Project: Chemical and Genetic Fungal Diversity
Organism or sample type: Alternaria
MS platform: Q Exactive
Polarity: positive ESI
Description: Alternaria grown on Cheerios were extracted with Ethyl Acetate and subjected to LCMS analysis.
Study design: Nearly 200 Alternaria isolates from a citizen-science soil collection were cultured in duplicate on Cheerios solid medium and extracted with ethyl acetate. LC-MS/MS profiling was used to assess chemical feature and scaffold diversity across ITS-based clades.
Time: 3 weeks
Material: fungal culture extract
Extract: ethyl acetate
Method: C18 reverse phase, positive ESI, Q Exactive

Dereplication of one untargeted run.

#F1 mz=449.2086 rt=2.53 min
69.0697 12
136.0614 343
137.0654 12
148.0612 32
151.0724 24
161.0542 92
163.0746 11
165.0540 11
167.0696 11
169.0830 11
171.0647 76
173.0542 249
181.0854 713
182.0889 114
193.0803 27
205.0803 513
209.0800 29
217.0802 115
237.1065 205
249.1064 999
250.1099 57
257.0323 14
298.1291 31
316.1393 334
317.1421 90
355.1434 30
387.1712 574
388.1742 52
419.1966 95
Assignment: Unknown.

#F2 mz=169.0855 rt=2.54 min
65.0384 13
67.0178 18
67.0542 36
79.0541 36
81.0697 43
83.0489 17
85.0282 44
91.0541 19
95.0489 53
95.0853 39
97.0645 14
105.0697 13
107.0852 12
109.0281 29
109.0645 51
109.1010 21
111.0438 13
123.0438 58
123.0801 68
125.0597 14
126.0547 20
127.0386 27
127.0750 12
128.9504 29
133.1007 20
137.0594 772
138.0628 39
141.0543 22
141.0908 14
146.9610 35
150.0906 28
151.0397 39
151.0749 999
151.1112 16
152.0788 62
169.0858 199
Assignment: Ion C9H13O3+, likely [M+H]+ of C9H12O3; structure open. Confidence 0.91.
Structure candidates for C9H12O3 [M+H]+, most likely first: 0.20 5-acetyl-2,6-dimethyl-2,3-dihydropyran-4-one, CC(=O)C1=C(C)OC(C)CC1=O; 0.12 2-acetyl-3-hydroxy-5-methylcyclohex-2-en-1-one, CC(=O)C1=C(O)CC(C)CC1=O; 0.68 other
Assigned peaks: m/z 169.0858 C9H13O3+ (precursor); m/z 151.0749 C9H11O2+ (H2O lost); m/z 137.0594 C8H9O2+ (CH4O lost); m/z 123.0801 C8H11O+ (CH2O2 lost); m/z 123.0438 C7H7O2+ (C2H6O lost); m/z 109.0645 C7H9O+ (C2H4O2 lost); m/z 95.0489 C6H7O+ (C3H6O2 lost); m/z 85.0282 C4H5O2+ (C5H8O lost); m/z 81.0697 C6H9+ (C3H4O3 lost)

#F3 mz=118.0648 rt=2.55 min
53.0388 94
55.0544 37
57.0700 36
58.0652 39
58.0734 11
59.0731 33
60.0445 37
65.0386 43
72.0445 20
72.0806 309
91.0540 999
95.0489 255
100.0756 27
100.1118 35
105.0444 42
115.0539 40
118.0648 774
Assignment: The ion is C8H8N+. Confidence 1.00.
Assigned peaks: m/z 118.0648 C8H8N+ (precursor); m/z 91.0540 C7H7+ (HCN lost); m/z 65.0386 C5H5+ (C3H3N lost); m/z 53.0388 C4H5+ (C4H3N lost)

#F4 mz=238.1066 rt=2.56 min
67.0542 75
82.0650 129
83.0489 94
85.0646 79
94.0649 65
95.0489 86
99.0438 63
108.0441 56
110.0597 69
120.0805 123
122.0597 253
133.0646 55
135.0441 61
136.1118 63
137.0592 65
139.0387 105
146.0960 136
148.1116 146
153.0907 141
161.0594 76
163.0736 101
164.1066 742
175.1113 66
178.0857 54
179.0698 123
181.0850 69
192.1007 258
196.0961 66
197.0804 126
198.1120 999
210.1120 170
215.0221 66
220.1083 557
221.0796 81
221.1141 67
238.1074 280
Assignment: The ion is C12H16NO4+. Confidence 0.99.
Assigned peaks: m/z 238.1074 C12H16NO4+ (precursor); m/z 221.0796 C12H13O4+ (NH3 lost); m/z 210.1120 C11H16NO3+ (CO lost); m/z 197.0804 C10H13O4+ (C2H3N lost); m/z 196.0961 C10H14NO3+ (C2H2O lost); m/z 192.1007 C11H14NO2+ (CH2O2 lost); m/z 181.0850 C10H13O3+ (C2H3NO lost); m/z 179.0698 C10H11O3+ (C2H5NO lost); m/z 178.0857 C10H12NO2+ (C2H4O2 lost); m/z 164.1066 C10H14NO+ (C2H2O3 lost); m/z 161.0594 C10H9O2+ (C2H7NO2 lost); m/z 153.0907 C9H13O2+ (C3H3NO2 lost); m/z 148.1116 C10H14N+ (C2H2O4 lost); m/z 146.0960 C10H12N+ (C2H4O4 lost); m/z 139.0387 C7H7O3+ (C5H9NO lost); m/z 137.0592 C8H9O2+; m/z 136.1118 C9H14N+; m/z 135.0441 C8H7O2+; m/z 133.0646 C9H9O+; m/z 122.0597 C7H8NO+; m/z 120.0805 C8H10N+; m/z 110.0597 C6H8NO+; m/z 108.0441 C6H6NO+; m/z 99.0438 C5H7O2+; m/z 95.0489 C6H7O+; m/z 94.0649 C6H8N+; m/z 85.0646 C5H9O+; m/z 83.0489 C5H7O+; m/z 82.0650 C5H8N+; m/z 67.0542 C5H7+

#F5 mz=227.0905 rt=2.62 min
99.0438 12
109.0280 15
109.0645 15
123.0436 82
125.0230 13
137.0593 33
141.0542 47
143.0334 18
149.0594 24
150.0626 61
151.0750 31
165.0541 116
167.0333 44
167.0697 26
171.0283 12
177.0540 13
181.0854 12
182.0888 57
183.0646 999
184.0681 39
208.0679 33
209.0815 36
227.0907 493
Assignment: The ion is C11H15O5+. Confidence 1.00.
Assigned peaks: m/z 227.0907 C11H15O5+ (precursor); m/z 183.0646 C9H11O4+ (C2H4O lost); m/z 167.0333 C8H7O4+ (C3H8O lost); m/z 165.0541 C9H9O3+ (C2H6O2 lost); m/z 141.0542 C7H9O3+ (C4H6O2 lost); m/z 123.0436 C7H7O2+

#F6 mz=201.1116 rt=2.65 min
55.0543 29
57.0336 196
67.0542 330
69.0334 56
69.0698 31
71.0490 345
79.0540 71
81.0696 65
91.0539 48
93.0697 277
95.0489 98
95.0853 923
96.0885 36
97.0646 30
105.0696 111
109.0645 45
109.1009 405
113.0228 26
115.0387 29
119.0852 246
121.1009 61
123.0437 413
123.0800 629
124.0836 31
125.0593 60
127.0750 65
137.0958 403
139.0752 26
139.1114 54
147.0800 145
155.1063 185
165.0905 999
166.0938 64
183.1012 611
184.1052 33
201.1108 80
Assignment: The ion is C10H17O4+. Confidence 1.00.
Assigned peaks: m/z 201.1108 C10H17O4+ (precursor); m/z 183.1012 C10H15O3+ (H2O lost); m/z 165.0905 C10H13O2+ (2 H2O lost); m/z 155.1063 C9H15O2+ (CH2O2 lost); m/z 147.0800 C10H11O+ (3 H2O lost); m/z 139.1114 C9H15O+ (CH2O3 lost); m/z 137.0958 C9H13O+ (CH2O2 + H2O lost); m/z 127.0750 C7H11O2+ (C3H6O2 lost); m/z 125.0593 C7H9O2+ (C3H8O2 lost); m/z 123.0800 C8H11O+ (C2H6O3 lost); m/z 123.0437 C7H7O2+ (C3H10O2 lost); m/z 121.1009 C9H13+ (CH4O4 lost); m/z 119.0852 C9H11+ (CH6O4 lost); m/z 109.1009 C8H13+ (C2H4O4 lost); m/z 109.0645 C7H9O+ (C3H8O3 lost); m/z 105.0696 C8H9+ (C2H8O4 lost); m/z 95.0853 C7H11+; m/z 95.0489 C6H7O+; m/z 93.0697 C7H9+; m/z 91.0539 C7H7+; m/z 81.0696 C6H9+; m/z 79.0540 C6H7+; m/z 71.0490 C4H7O+; m/z 69.0334 C4H5O+; m/z 67.0542 C5H7+; m/z 57.0336 C3H5O+

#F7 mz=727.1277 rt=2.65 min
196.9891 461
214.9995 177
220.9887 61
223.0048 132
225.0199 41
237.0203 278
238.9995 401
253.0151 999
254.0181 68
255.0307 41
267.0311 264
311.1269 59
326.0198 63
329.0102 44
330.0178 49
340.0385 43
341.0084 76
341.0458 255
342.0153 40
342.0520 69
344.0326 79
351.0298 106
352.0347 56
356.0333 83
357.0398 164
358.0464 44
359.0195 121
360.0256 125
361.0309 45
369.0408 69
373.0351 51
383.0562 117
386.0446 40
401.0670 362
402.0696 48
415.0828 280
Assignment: No confident match or formula.

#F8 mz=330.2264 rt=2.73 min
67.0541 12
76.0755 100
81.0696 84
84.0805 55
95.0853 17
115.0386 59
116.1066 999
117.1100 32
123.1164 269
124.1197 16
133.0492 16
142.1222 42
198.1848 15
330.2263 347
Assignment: Ion C17H32NO5+, likely [M+H]+ of C17H31NO5; structure open. Likely class: Fatty Acyls. Confidence 0.97.
Structure candidates for C17H31NO5 [M+H]+, most likely first: 0.09 COCCN1C(C)(C)CC(OC(=O)CCCC(=O)O)CC1(C)C (in silico); 0.06 COCCN1C(C)(C)CC(OC(=O)CCC(=O)OC)CC1(C)C (in silico); 0.85 other
Assigned peaks: m/z 330.2263 C17H32NO5+ (precursor); m/z 142.1222 C8H16NO+; m/z 123.1164 C9H15+; m/z 116.1066 C6H14NO+; m/z 115.0386 C5H7O3+; m/z 84.0805 C5H10N+; m/z 81.0696 C6H9+; m/z 76.0755 C3H10NO+

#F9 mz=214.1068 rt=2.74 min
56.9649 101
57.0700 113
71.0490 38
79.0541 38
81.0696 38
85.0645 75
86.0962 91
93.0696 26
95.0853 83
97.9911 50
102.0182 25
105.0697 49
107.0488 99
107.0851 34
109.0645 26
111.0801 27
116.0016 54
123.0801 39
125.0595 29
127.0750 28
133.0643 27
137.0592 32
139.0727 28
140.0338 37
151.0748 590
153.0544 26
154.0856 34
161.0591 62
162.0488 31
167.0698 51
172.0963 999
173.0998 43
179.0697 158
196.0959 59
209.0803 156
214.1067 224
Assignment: The ion is C10H16NO4+. Confidence 1.00.
Assigned peaks: m/z 214.1067 C10H16NO4+ (precursor); m/z 196.0959 C10H14NO3+ (H2O lost); m/z 179.0697 C10H11O3+ (H2O + NH3 lost); m/z 172.0963 C8H14NO3+ (C2H2O lost); m/z 167.0698 C9H11O3+ (CH5NO lost); m/z 161.0591 C10H9O2+ (2 H2O + NH3 lost); m/z 151.0748 C9H11O2+ (CH5NO2 lost); m/z 107.0488 C7H7O+; m/z 105.0697 C8H9+; m/z 95.0853 C7H11+; m/z 86.0962 C5H12N+; m/z 85.0645 C5H9O+; m/z 57.0700 C4H9+

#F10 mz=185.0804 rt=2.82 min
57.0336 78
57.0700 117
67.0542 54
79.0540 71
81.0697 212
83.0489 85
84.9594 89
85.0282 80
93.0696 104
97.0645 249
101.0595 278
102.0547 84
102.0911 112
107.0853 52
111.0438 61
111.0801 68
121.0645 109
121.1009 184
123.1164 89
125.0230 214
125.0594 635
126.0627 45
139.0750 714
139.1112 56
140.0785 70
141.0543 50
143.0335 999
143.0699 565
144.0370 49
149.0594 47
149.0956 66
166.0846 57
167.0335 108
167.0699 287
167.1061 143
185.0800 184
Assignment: Ion C9H13O4+, likely [M+H]+ of C9H12O4; structure open. Confidence 0.88.
Assigned peaks: m/z 185.0800 C9H13O4+ (precursor); m/z 167.0699 C9H11O3+ (H2O lost); m/z 149.0594 C9H9O2+ (2 H2O lost); m/z 143.0699 C7H11O3+ (C2H2O lost); m/z 143.0335 C6H7O4+ (C3H6 lost); m/z 141.0543 C7H9O3+ (C2H4O lost); m/z 139.0750 C8H11O2+ (CH2O2 lost); m/z 125.0594 C7H9O2+ (C2H4O2 lost); m/z 125.0230 C6H5O3+ (C3H8O lost); m/z 121.0645 C8H9O+ (CH2O2 + H2O lost); m/z 111.0801 C7H11O+ (C2H2O3 lost); m/z 111.0438 C6H7O2+ (C3H6O2 lost); m/z 107.0853 C8H11+ (CH2O4 lost); m/z 101.0595 C5H9O2+ (C4H4O2 lost); m/z 97.0645 C6H9O+ (C3H4O3 lost); m/z 93.0696 C7H9+ (C2H4O4 lost); m/z 85.0282 C4H5O2+; m/z 83.0489 C5H7O+; m/z 81.0697 C6H9+; m/z 79.0540 C6H7+; m/z 67.0542 C5H7+; m/z 57.0700 C4H9+; m/z 57.0336 C3H5O+

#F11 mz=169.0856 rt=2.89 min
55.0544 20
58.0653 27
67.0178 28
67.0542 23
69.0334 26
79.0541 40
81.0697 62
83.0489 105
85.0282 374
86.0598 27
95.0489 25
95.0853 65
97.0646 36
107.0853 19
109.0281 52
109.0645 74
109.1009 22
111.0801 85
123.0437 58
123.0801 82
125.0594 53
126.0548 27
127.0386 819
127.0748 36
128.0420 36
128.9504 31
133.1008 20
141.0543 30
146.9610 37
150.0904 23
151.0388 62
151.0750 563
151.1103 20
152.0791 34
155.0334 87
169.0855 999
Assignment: Ion C9H13O3+, likely [M+H]+ of C9H12O3; structure open. Confidence 0.96.
Structure candidates for C9H12O3 [M+H]+, most likely first: 0.21 5-acetyl-2,6-dimethyl-2,3-dihydropyran-4-one, CC(=O)C1=C(C)OC(C)CC1=O; 0.12 2-acetyl-3-hydroxy-5-methylcyclohex-2-en-1-one, CC(=O)C1=C(O)CC(C)CC1=O; 0.67 other
Assigned peaks: m/z 169.0855 C9H13O3+ (precursor); m/z 151.0750 C9H11O2+ (H2O lost); m/z 127.0748 C7H11O2+ (C2H2O lost); m/z 127.0386 C6H7O3+ (C3H6 lost); m/z 125.0594 C7H9O2+ (C2H4O lost); m/z 123.0801 C8H11O+ (CH2O2 lost); m/z 123.0437 C7H7O2+ (C2H6O lost); m/z 111.0801 C7H11O+ (C2H2O2 lost); m/z 109.0645 C7H9O+ (C2H4O2 lost); m/z 109.0281 C6H5O2+ (C3H8O lost); m/z 97.0646 C6H9O+ (C3H4O2 lost); m/z 95.0853 C7H11+ (C2H2O3 lost); m/z 85.0282 C4H5O2+ (C5H8O lost); m/z 83.0489 C5H7O+ (C4H6O2 lost); m/z 81.0697 C6H9+ (C3H4O3 lost); m/z 79.0541 C6H7+ (C3H6O3 lost)

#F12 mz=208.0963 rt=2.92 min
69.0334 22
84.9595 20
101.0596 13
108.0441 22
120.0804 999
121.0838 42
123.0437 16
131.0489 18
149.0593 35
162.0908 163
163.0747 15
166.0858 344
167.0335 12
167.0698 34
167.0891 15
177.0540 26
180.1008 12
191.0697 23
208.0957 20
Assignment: [M+H]+, C11H13NO3, CC(=O)NC(Cc1ccccc1)C(=O)O, N-acetylphenylalanine [level 2]. Class: Carboxylic acids and derivatives.
Assigned peaks: m/z 208.0957 C11H14NO3+ (precursor); m/z 166.0858 C9H12NO2+ (C2H2O lost); m/z 162.0908 C10H12NO+ (CH2O2 lost); m/z 149.0593 C9H9O2+ (piece *C(Cc1ccccc1)C(=O)O); m/z 131.0489 C9H7O+ (C2H7NO2 lost); m/z 120.0804 C8H10N+ phenylalanine immonium

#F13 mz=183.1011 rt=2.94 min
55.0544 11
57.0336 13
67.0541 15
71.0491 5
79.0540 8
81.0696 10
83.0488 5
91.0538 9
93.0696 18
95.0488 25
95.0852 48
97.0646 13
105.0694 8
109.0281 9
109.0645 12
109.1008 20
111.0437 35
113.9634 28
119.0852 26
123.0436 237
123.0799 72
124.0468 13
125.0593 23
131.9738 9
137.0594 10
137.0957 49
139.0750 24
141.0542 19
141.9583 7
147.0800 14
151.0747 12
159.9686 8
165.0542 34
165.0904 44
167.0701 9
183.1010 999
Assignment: The ion is C10H15O3+. Confidence 1.00.
Assigned peaks: m/z 183.1010 C10H15O3+ (precursor); m/z 165.0904 C10H13O2+ (H2O lost); m/z 151.0747 C9H11O2+ (CH4O lost); m/z 147.0800 C10H11O+ (2 H2O lost); m/z 141.0542 C7H9O3+ (C3H6 lost); m/z 139.0750 C8H11O2+ (C2H4O lost); m/z 137.0957 C9H13O+ (CH2O2 lost); m/z 137.0594 C8H9O2+ (C2H6O lost); m/z 125.0593 C7H9O2+ (C3H6O lost); m/z 123.0799 C8H11O+ (C2H4O2 lost); m/z 123.0436 C7H7O2+ (C3H8O lost); m/z 119.0852 C9H11+ (CH2O2 + H2O lost); m/z 111.0437 C6H7O2+ (C4H8O lost); m/z 109.1008 C8H13+ (C2H2O3 lost); m/z 109.0645 C7H9O+ (C3H6O2 lost); m/z 97.0646 C6H9O+ (C4H6O2 lost); m/z 95.0852 C7H11+ (C3H4O3 lost); m/z 95.0488 C6H7O+ (C4H8O2 lost); m/z 93.0696 C7H9+ (C3H6O3 lost); m/z 81.0696 C6H9+; m/z 67.0541 C5H7+; m/z 57.0336 C3H5O+; m/z 55.0544 C4H7+

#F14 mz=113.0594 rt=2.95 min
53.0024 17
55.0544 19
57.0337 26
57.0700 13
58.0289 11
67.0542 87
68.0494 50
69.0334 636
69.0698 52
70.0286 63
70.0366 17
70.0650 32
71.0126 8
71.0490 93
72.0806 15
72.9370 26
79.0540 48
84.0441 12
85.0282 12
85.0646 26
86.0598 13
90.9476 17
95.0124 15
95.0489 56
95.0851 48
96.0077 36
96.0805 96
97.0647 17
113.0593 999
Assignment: The ion is C6H9O2+. May be an in-source fragment. Confidence 1.00.
Assigned peaks: m/z 113.0593 C6H9O2+ (precursor); m/z 95.0489 C6H7O+ (H2O lost); m/z 85.0646 C5H9O+ (CO lost); m/z 71.0490 C4H7O+ (C2H2O lost); m/z 69.0698 C5H9+ (CO2 lost); m/z 69.0334 C4H5O+ (C2H4O lost); m/z 67.0542 C5H7+ (CH2O2 lost); m/z 57.0337 C3H5O+ (C3H4O lost)

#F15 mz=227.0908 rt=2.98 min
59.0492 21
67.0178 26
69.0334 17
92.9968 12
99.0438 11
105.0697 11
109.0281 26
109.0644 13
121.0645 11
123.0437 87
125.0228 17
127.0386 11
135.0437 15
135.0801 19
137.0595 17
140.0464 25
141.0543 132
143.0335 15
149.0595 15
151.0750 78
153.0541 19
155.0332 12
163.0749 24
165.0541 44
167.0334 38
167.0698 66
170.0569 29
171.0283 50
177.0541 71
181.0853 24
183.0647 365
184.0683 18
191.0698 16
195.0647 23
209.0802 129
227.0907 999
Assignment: Ion C11H15O5+, likely [M+H]+ of C11H14O5; structure open. Confidence 0.97.
Structure candidates for C11H14O5 [M+H]+, most likely first: 0.15 pyrenocine B, COc1cc(=O)oc(C)c1C(=O)CC(C)O; 0.09 Isochlamydosporol, COc1cc(=O)oc2c1C(O)OC(C)C2C; 0.76 other
Assigned peaks: m/z 227.0907 C11H15O5+ (precursor); m/z 209.0802 C11H13O4+ (H2O lost); m/z 195.0647 C10H11O4+ (CH4O lost); m/z 191.0698 C11H11O3+ (2 H2O lost); m/z 183.0647 C9H11O4+ (C2H4O lost); m/z 181.0853 C10H13O3+ (CH2O2 lost); m/z 177.0541 C10H9O3+ (CH6O2 lost); m/z 171.0283 C7H7O5+ (C4H8 lost); m/z 167.0698 C9H11O3+ (C2H4O2 lost); m/z 167.0334 C8H7O4+ (C3H8O lost); m/z 165.0541 C9H9O3+ (C2H6O2 lost); m/z 163.0749 C10H11O2+ (CH2O2 + H2O lost); m/z 153.0541 C8H9O3+ (C3H6O2 lost); m/z 151.0750 C9H11O2+ (C2H4O3 lost); m/z 149.0595 C9H9O2+ (C2H6O3 lost); m/z 143.0335 C6H7O4+ (C5H8O lost); m/z 141.0543 C7H9O3+ (C4H6O2 lost); m/z 137.0595 C8H9O2+ (C3H6O3 lost); m/z 135.0801 C9H11O+ (C2H4O4 lost); m/z 125.0228 C6H5O3+; m/z 123.0437 C7H7O2+; m/z 109.0281 C6H5O2+; m/z 69.0334 C4H5O+; m/z 67.0178 C4H3O+; m/z 59.0492 C3H7O+

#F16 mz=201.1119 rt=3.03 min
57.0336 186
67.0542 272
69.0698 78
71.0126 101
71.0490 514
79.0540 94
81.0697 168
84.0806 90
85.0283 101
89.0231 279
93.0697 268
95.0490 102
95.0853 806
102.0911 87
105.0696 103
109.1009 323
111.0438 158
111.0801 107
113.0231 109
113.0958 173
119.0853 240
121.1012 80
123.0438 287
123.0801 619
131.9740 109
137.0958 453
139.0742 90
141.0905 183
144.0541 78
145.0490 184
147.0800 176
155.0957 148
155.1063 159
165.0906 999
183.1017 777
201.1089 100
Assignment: The ion is C10H17O4+. Confidence 0.99.
Assigned peaks: m/z 183.1017 C10H15O3+ (H2O lost); m/z 165.0906 C10H13O2+ (2 H2O lost); m/z 155.1063 C9H15O2+ (CH2O2 lost); m/z 147.0800 C10H11O+ (3 H2O lost); m/z 145.0490 C6H9O4+ (C4H8 lost); m/z 141.0905 C8H13O2+ (C2H4O2 lost); m/z 139.0742 C8H11O2+ (C2H6O2 lost); m/z 137.0958 C9H13O+ (CH2O2 + H2O lost); m/z 123.0801 C8H11O+ (C2H6O3 lost); m/z 123.0438 C7H7O2+ (C3H10O2 lost); m/z 121.1012 C9H13+ (CH4O4 lost); m/z 119.0853 C9H11+ (CH6O4 lost); m/z 113.0958 C7H13O+ (C3H4O3 lost); m/z 113.0231 C5H5O3+ (C5H12O lost); m/z 111.0801 C7H11O+ (C3H6O3 lost); m/z 111.0438 C6H7O2+ (C4H10O2 lost); m/z 109.1009 C8H13+ (C2H4O4 lost); m/z 105.0696 C8H9+ (C2H8O4 lost); m/z 95.0853 C7H11+; m/z 95.0490 C6H7O+; m/z 93.0697 C7H9+; m/z 89.0231 C3H5O3+; m/z 85.0283 C4H5O2+; m/z 81.0697 C6H9+; m/z 79.0540 C6H7+; m/z 71.0490 C4H7O+; m/z 71.0126 C3H3O2+; m/z 69.0698 C5H9+; m/z 67.0542 C5H7+; m/z 57.0336 C3H5O+

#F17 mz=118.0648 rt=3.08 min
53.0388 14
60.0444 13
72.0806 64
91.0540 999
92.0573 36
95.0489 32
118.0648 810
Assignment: The ion is C8H8N+. Confidence 1.00.
Assigned peaks: m/z 118.0648 C8H8N+ (precursor); m/z 91.0540 C7H7+ (HCN lost)

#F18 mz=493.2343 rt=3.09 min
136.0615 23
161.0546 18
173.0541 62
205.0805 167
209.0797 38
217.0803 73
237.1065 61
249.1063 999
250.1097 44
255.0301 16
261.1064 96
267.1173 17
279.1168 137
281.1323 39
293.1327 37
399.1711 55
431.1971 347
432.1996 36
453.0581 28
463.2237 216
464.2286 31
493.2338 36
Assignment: Not annotated.
